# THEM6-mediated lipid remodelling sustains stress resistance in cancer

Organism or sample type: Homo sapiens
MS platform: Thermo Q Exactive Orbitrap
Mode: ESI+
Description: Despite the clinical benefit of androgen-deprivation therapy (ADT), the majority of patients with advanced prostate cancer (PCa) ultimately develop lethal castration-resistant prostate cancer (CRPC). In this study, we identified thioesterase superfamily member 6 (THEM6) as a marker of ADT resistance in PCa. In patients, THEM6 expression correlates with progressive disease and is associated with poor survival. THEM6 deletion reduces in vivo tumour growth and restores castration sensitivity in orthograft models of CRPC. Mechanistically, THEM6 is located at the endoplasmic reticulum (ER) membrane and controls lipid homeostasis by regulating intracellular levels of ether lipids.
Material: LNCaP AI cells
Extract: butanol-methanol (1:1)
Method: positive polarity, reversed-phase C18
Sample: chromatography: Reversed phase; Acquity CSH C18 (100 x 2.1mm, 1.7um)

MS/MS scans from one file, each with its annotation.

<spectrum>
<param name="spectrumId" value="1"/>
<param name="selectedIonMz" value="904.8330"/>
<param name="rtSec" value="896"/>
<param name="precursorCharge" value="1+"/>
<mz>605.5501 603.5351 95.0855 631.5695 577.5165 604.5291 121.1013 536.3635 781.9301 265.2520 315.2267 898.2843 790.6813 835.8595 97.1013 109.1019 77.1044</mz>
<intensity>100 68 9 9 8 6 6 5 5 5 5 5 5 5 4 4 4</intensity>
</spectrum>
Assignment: Lipid: TG 54:2 (C57H106O6, [M+NH4]+).
Assigned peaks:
m/z 95.0855 C7H11+
m/z 97.1013 C7H13+
m/z 121.1013 C9H13+
m/z 265.2520 C18H33O+
m/z 603.5351 C39H71O4+
m/z 604.5291 C38H70NO4+
m/z 605.5501 C39H73O4+

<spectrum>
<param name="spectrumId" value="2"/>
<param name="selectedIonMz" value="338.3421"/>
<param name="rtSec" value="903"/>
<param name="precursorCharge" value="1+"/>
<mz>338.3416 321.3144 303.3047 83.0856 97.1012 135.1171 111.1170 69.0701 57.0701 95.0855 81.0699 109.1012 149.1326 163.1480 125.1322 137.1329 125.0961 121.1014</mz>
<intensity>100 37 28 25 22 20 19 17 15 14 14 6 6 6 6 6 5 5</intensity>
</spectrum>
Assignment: Likely formula C22H43NO ([M+H]+, ion C22H44NO+). Likely class: Fatty Acyls.
Assigned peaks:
m/z 57.0701 C4H9+
m/z 69.0701 C5H9+
m/z 81.0699 C6H9+
m/z 83.0856 C6H11+
m/z 95.0855 C7H11+
m/z 97.1012 C7H13+
m/z 109.1012 C8H13+
m/z 111.1170 C8H15+
m/z 121.1014 C9H13+
m/z 125.0961 C8H13O+
m/z 125.1322 C9H17+
m/z 135.1171 C10H15+
m/z 137.1329 C10H17+
m/z 149.1326 C11H17+ (loss of C11H27NO)
m/z 163.1480 C12H19+ (loss of C10H25NO)
m/z 303.3047 C22H39+ (loss of H2O + NH3)
m/z 321.3144 C22H41O+ (loss of NH3)
m/z 338.3416 C22H44NO+ (precursor)

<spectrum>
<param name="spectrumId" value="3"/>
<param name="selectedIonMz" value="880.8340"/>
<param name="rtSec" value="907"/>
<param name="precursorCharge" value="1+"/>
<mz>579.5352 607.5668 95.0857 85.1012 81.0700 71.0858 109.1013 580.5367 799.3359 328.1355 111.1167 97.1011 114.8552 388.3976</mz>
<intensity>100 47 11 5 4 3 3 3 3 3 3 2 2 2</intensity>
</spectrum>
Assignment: [M+NH4]+ of TG 52:0, C55H106O6 (rule-based lipid annotation).
Assigned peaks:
m/z 81.0700 C6H9+
m/z 85.1012 C6H13+
m/z 95.0857 C7H11+
m/z 579.5352 C37H71O4+
m/z 607.5668 C39H75O4+

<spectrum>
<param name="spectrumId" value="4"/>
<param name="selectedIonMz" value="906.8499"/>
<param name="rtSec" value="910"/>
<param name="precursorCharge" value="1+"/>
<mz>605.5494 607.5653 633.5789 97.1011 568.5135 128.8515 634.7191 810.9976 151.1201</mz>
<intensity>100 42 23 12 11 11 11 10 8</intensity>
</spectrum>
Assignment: Level 3: TG 54:1 | C57H108O6 | [M+NH4]+.
Assigned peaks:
m/z 97.1011 C7H13+
m/z 605.5494 C39H73O4+
m/z 607.5653 C39H75O4+

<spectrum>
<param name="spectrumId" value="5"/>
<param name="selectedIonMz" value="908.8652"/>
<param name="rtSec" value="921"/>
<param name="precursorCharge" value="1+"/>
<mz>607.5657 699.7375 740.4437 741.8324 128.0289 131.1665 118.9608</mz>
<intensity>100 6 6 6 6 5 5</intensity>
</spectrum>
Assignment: Level 3: TG 54:0 | C57H110O6 | [M+NH4]+. Sum composition; the individual chains are not resolved.
Assigned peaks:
m/z 607.5657 C39H75O4+
m/z 699.7375 C49H95O+
